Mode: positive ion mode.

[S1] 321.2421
189.1636 100 C14H21+
203.1792 99 C15H23+
119.0857 70 C9H11+
133.1011 62 C10H13+
107.0858 60 C8H11+
121.1013 57 C9H13+
147.1167 48 C11H15+
203.1430 42 C14H19O+
95.0859 41 C7H11+
109.1014 41 C8H13+
Annotation: The ion is C20H33O3+. Confidence 1.00. RT = 11.0 min

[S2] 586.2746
525.2592 100 C27H38N2NaO7+ (loss of CH3NO2)
586.2739 80 precursor
107.0859 15 C8H11+
542.2832 13 C27H41N3NaO7+ (loss of CO2)
493.2327 13
159.1170 13 C12H15+
109.1015 11 C8H13+
160.1201 10
524.2548 9
523.2498 8
Annotation: The ion is best explained as C28H41N3NaO9+. RT = 11.2 min

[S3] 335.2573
135.1169 100 C10H15+
107.0859 52 C8H11+
109.1015 49 C8H13+
95.0860 41 C7H11+
125.0962 40 C8H13O+
81.0704 32 C6H9+
119.0857 25 C9H11+
121.1014 22 C9H13+
93.0703 22 C7H9+
123.0806 18 C8H11O+
Annotation: The ion is C21H35O3+. Confidence 1.00. RT = 12.0 min

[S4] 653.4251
123.0806 100 C8H11O+
107.0859 69 C8H11+
125.0963 59 C8H13O+
95.0860 55 C7H11+
137.0961 53 C9H13O+
109.1015 50 C8H13+
119.0858 46 C9H11+
121.1013 45 C9H13+
159.1167 41 C12H15+
93.0703 39 C7H9+
Annotation: Formula only (level 4): C36H60O10, [M+H]+. RT = 11.6 min

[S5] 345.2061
105.0702 100 C8H9+
121.0649 81 C8H9O+
119.0857 63 C9H11+
133.0648 61 C9H9O+
107.0858 60 C8H11+
83.0497 50 C5H7O+
81.0704 48 C6H9+
147.1167 48 C11H15+
147.0803 48 C10H11O+
145.1010 47 C11H13+
Annotation: The ion is C21H29O4+. Confidence 1.00. RT = 11.0 min.
Chance of each structure: 0.41 21-hydroxypregn-4-ene-3,11,20-trione, CC12CCC(=O)C=C1CCC1C2C(=O)CC2(C)C(C(=O)CO)CCC12 as [M+H]+ | 0.07 COC(=O)C1CCC2C3CCC4=CC(=O)CCC4(C)C3C(=O)CC12C as [M+H]+ | 0.05 18-Deoxyaldosterone, CC12CCC(=O)C=C1CCC1C2C2CC3(CO2)C(C(=O)CO)CCC13 as [M+H]+ | 0.03 O=C1C=C2CCC3C(CCC4(CO)C(C(=O)CO)CCC34)C2(CO)CC1 as [M+H-H2O]+ | 0.03 Formebolone, CC12C=C(C=O)C(=O)C=C1CCC1C2C(O)CC2(C)C1CCC2(C)O as [M+H]+ | 0.41 not listed

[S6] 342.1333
282.1123 100 C17H16NO3+ (loss of C2H4O2)
342.1333 64 precursor
314.1383 37 C18H20NO4+ (loss of CO)
268.0603 31 C15H10NO4+ (loss of C4H10O)
254.1174 27 C16H16NO2+ (loss of C3H4O3)
310.1073 23 C18H16NO4+ (loss of CH4O)
264.1018 22 C17H14NO2+ (loss of C2H6O3)
292.0966 22 C18H14NO3+ (loss of CH6O2)
212.0706 16 C13H10NO2+
296.1278 13 C18H18NO3+ (loss of CH2O2)
Annotation: Ion formula probably C19H20NO5+. Confidence 0.75. RT = 11.2 min

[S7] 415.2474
161.0960 100 C11H13O+
95.0496 71 C6H7O+
107.0858 69 C8H11+
133.1012 64 C10H13+
119.0857 63 C9H11+
109.0651 61 C7H9O+
105.0702 57 C8H9+
93.0703 56 C7H9+
95.0860 52 C7H11+
145.1011 50 C11H13+
Annotation: The ion is C25H35O5+. Confidence 0.98. RT = 12.2 min

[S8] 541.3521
93.0703 100 C7H9+
121.1012 69 C9H13+
123.0805 61 C8H11O+
107.0858 61 C8H11+
83.0497 59 C5H7O+
95.0859 56 C7H11+
177.0909 56 C11H13O2+
121.0649 53 C8H9O+
187.1116 50 C13H15O+
149.0960 49 C10H13O+
Annotation: Ion C33H49O6+, likely [M+H]+ of C33H48O6; structure open. Confidence 0.73. RT = 12.3 min.
Chance of each structure for C33H48O6 [M+H]+: 0.15 Leptomycin, CCC(C=CC1OC(=O)C=CC1C)=CC(C)CC=CC(C)=CC(C)C(=O)C(C)C(O)C(C)CC(C)=CC(=O)O | 0.85 not listed

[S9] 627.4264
149.0960 100 C10H13O+
107.0858 81 C8H11+
159.1167 55 C12H15+
123.0806 54 C8H11O+
627.4171 53
95.0860 47 C7H11+
125.0962 47
119.0857 46 C9H11+
109.1015 45 C8H13+
121.1014 44 C9H13+
Annotation: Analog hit: carbenoxolone | CC1(C(=O)O)CCC2(C)CCC3(C)C(=CC(=O)C4C5(C)CCC(OC(=O)CCC(=O)O)C(C)(C)C5CCC43C)C2C1 | [M+H]+ | delta +56.0626 | +C4H8. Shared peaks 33, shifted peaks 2. Formula C38H58O7, [M+H]+. Treat the relationship as a lead only. RT = 10.9 min

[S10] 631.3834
149.0960 100 C10H13O+
107.0858 57 C8H11+
150.0994 39
125.0962 38 C8H13O+
123.0805 32 C8H11O+
159.1167 25 C12H15+
125.0234 23 C6H5O3+
213.0756 23 C10H13O5+
119.0857 22 C9H11+
147.1168 22 C11H15+
Annotation: The ion is C36H55O9+. Confidence 0.97. RT = 10.6 min

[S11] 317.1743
95.0859 100 C7H11+
81.0704 85 C6H9+
317.1738 84 precursor
133.0647 71 C9H9O+
105.0701 65 C8H9+
109.1014 58 C8H13+
121.0648 53 C8H9O+
93.0703 48 C7H9+
119.0856 47 C9H11+
147.0803 46 C10H11O+
Annotation: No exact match. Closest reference: 3-HYDROXY-4-(SUCCIN-2-YL)-CARYOLANE delta-LACTONE, CC12CCC3C(CC3(C)C)C3(C1)OC(=O)CC(C(=O)O)C3CC2 ([M+H]+ 321.2060), shifted by -4.0313 (-H4). 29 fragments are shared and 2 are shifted. Likely C19H24O4, observed as [M+H]+. The scaffold is a hypothesis. RT = 10.8 min

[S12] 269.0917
227.0812 100 C13H11N2O2+ (loss of C2H2O)
255.0760 69 C14H11N2O3+ (loss of CH2)
181.0758 22 C12H9N2+ (loss of C3H4O3)
269.0917 16 precursor
209.0706 5 C13H9N2O+ (loss of C2H4O2)
Annotation: Ion C15H13N2O3+, likely [M+H]+ of C15H12N2O3; structure open. Confidence 0.99. RT = 11.1 min.
Chance of each structure for C15H12N2O3 [M+H]+: 0.25 COC(=O)c1cc2c([nH]c3ccccc32)c(C(C)=O)n1 | 0.05 COC(=O)c1cc2c([nH]c3ccccc32)c(C=CO)n1 (in silico) | 0.05 COC(=O)c1nc(C=O)c2[nH]c3ccccc3c2c1C | 0.65 not listed

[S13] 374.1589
374.1596 100 precursor
282.1121 92 C17H16NO3+ (loss of C3H8O3)
230.0811 56 C13H12NO3+
258.0758 45 C14H12NO4+
264.1018 42 C17H14NO2+
292.0966 39 C18H14NO3+ (loss of C2H10O3)
110.0603 34 C6H8NO+
324.1229 32 C19H18NO4+ (loss of CH6O2)
296.1277 29 C18H18NO3+ (loss of C2H6O3)
228.0654 29 C13H10NO3+
Annotation: Ion C20H24NO6+, likely [M+H]+ of C20H23NO6; structure open. Confidence 0.95. RT = 11.2 min

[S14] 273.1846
95.0860 100 C7H11+
81.0704 96 C6H9+
121.1014 70 C9H13+
109.1015 65 C8H13+
93.0703 49 C7H9+
135.1169 48 C10H15+
107.0859 44 C8H11+
79.0548 33 C6H7+
133.1012 29 C10H13+
119.0857 28 C9H11+
Annotation: The ion is C18H25O2+. Confidence 0.99. RT = 10.5 min

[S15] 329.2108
149.0961 100 C10H13O+
125.0962 42 C8H13O+
107.0858 36 C8H11+
135.1168 35 C10H15+
247.1691 22 C16H23O2+ (loss of C5H6O)
161.1324 22 C12H17+
119.0857 20 C9H11+
133.1012 16 C10H13+
95.0860 16 C7H11+
109.1015 14 C8H13+
Annotation: Ion formula probably C21H29O3+. Confidence 0.80. RT = 11.7 min

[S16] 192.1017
192.1018 100 precursor
175.0753 80 C11H11O2+ (loss of NH3)
147.0804 17 C10H11O+ (loss of CH3NO)
160.0518 13 C10H8O2+•
177.0418 8
115.0544 6 C9H7+ (loss of C2H7NO2)
177.0781 6
145.0647 6 C10H9O+ (loss of CH5NO)
149.0470 6
132.0806 3 C9H10N+ (loss of C2H4O2)
Annotation: The ion is C11H14NO2+. Confidence 0.99. RT = 11.2 min

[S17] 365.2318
189.1636 100 C14H21+
203.1793 49 C15H23+
119.0856 44 C9H11+
133.1011 42 C10H13+
109.0286 37 C6H5O2+
147.1167 34 C11H15+
121.1012 34 C9H13+
183.0651 26 C9H11O4+
107.0858 24 C8H11+
139.0752 22 C8H11O2+
Annotation: Ion C21H33O5+, likely [M+H]+ of C21H32O5; structure open. Confidence 0.77. RT = 12.3 min

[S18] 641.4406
149.0961 100 C10H13O+
107.0858 94 C8H11+
109.1015 62 C8H13+
159.1168 51 C12H15+
95.0860 49 C7H11+
119.0857 48 C9H11+
123.0806 46 C8H11O+
121.1013 45 C9H13+
125.0962 43 C8H13O+
133.1012 42 C10H13+
Annotation: Precursor ion composition C39H61O7+; no structure assigned. RT = 11.1 min

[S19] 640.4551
109.1015 100 C8H13+
107.0859 83 C8H11+
95.0860 60 C7H11+
159.1168 58 C12H15+
121.1014 50 C9H13+
133.1012 49 C10H13+
119.0858 44 C9H11+
81.0704 41 C6H9+
105.0702 39 C8H9+
149.0961 38 C10H13O+
Annotation: Best formula C39H61NO6 as [M+H]+; not identified further. RT = 11.2 min

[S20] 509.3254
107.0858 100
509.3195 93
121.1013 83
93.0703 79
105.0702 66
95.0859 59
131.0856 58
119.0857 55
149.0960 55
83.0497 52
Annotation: Unassigned. RT = 12.3 min

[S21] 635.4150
109.1015 100 C8H13+
109.0651 73 C7H9O+
107.0859 63 C8H11+
183.1016 62 C10H15O3+
95.0860 59 C7H11+
81.0705 56 C6H9+
119.0857 49 C9H11+
137.0960 49 C9H13O+
121.1012 49 C9H13+
159.1168 42 C12H15+
Annotation: The ion is C36H59O9+. Confidence 0.98. RT = 10.8 min

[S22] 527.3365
107.0858 100 C8H11+
161.0959 79 C11H13O+
123.0805 77 C8H11O+
95.0859 74 C7H11+
133.1012 72 C10H13+
121.1013 67 C9H13+
93.0703 66 C7H9+
83.0497 66 C5H7O+
119.0857 61 C9H11+
105.0702 52 C8H9+
Annotation: Ion formula probably C32H47O6+. Confidence 0.82. RT = 12.3 min

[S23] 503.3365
167.0702 100 C9H11O3+
139.0753 33 C8H11O2+
111.0807 29 C7H11O+
109.1015 28 C8H13+
503.3350 22 precursor
305.1744 17 C18H25O4+
107.0859 17 C8H11+
95.0860 15 C7H11+
485.3261 14 C30H45O5+ (loss of H2O)
133.1012 14 C10H13+
Annotation: Ion formula probably C30H47O6+. Confidence 0.77. RT = 11.8 min

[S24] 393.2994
125.0961 100 C8H13O+
99.0808 27 C6H11O+
205.1585 24 C14H21O+
107.0858 17 C8H11+
127.1117 17 C8H15O+
147.1167 13 C11H15+
95.0859 12 C7H11+
165.1272 11 C11H17O+
121.1013 10 C9H13+
375.2890 10 C24H39O3+ (loss of H2O)
Annotation: The ion is C24H41O4+. Confidence 0.99. RT = 10.8 min

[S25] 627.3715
627.3705 100 precursor
107.0859 44 C8H11+
121.1013 33 C9H13+
95.0860 33 C7H11+
251.1636 32
161.1324 31 C12H17+
109.1015 30 C8H13+
119.0857 28 C9H11+
125.0963 25
133.1013 25 C10H13+
Annotation: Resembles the [M+H]+ spectrum of 3-O-beta-D-Glucopyranosylplatycodigenin (CC1(C)CCC2(C(=O)O)C(O)CC3(C)C(=CCC4C5(C)CC(O)C(OC6OC(CO)C(O)C(O)C6O)C(CO)(CO)C5CCC43C)C2C1, m/z 683.4001); the precursor differs by -C3H4O. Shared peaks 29, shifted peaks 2. So [M+H]+ of C33H54O11. Treat the relationship as a lead only. RT = 11.3 min

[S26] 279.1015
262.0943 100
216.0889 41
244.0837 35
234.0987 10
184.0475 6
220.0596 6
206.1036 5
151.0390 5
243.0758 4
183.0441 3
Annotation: Not annotated. RT = 10.9 min

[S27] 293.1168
261.0908 100 C18H13O2+ (loss of CH4O)
215.0854 47 C17H11+ (loss of C2H6O3)
243.0803 33 C18H11O+ (loss of CH6O2)
293.1170 14 precursor
233.0960 10 C17H13O+ (loss of C2H4O2)
183.0440 10 C12H7O2+
278.0935 6
205.1012 5 C16H13+ (loss of C3H4O3)
155.0491 5 C11H7O+
242.0724 5
Annotation: Ion C19H17O3+, likely [M+H]+ of C19H16O3; structure open. Confidence 0.99. RT = 10.9 min

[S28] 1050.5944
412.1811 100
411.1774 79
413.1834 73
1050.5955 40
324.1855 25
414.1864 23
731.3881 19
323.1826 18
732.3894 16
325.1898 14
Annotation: No annotation. RT = 11.6 min

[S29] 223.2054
85.0653 100 C5H9O+
223.2055 17 precursor
109.1015 13 C8H13+
111.1171 12 C8H15+
137.0961 10 C9H13O+ (loss of C6H14)
95.0860 9 C7H11+
81.0705 9 C6H9+
83.0861 8 C6H11+
113.0963 7 C7H13O+
99.0808 6 C6H11O+
Annotation: The ion is C15H27O+. Confidence 1.00. RT = 11.1 min

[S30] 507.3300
149.0961 100 C10H13O+
107.0858 51 C8H11+
109.1015 38 C8H13+
147.1167 32 C11H15+
95.0859 27 C7H11+
125.0961 25 C8H13O+
111.0807 24 C7H11O+
123.0806 23 C8H11O+
121.1013 23 C9H13+
119.0856 23 C9H11+
Annotation: The ion is C29H47O7+. Confidence 0.97. RT = 10.7 min

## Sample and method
Sample origin: Streptomyces sp. 11-1-2
Instrument: Q Exactive
Preparation in this study: Agar plate cultures extracted with ethyl acetate, dried, redissolved in methanol; Vanquish UHPLC, C18 column, water/acetonitrile with formic acid gradient, Q Exactive Orbitrap, mixed polarity mode.
Time: 14 days
Material: agar culture ethyl acetate extract
Strain: 11-1-2
Medium: yeast extract-malt extract-starch agar
Genotype: wild type
Project: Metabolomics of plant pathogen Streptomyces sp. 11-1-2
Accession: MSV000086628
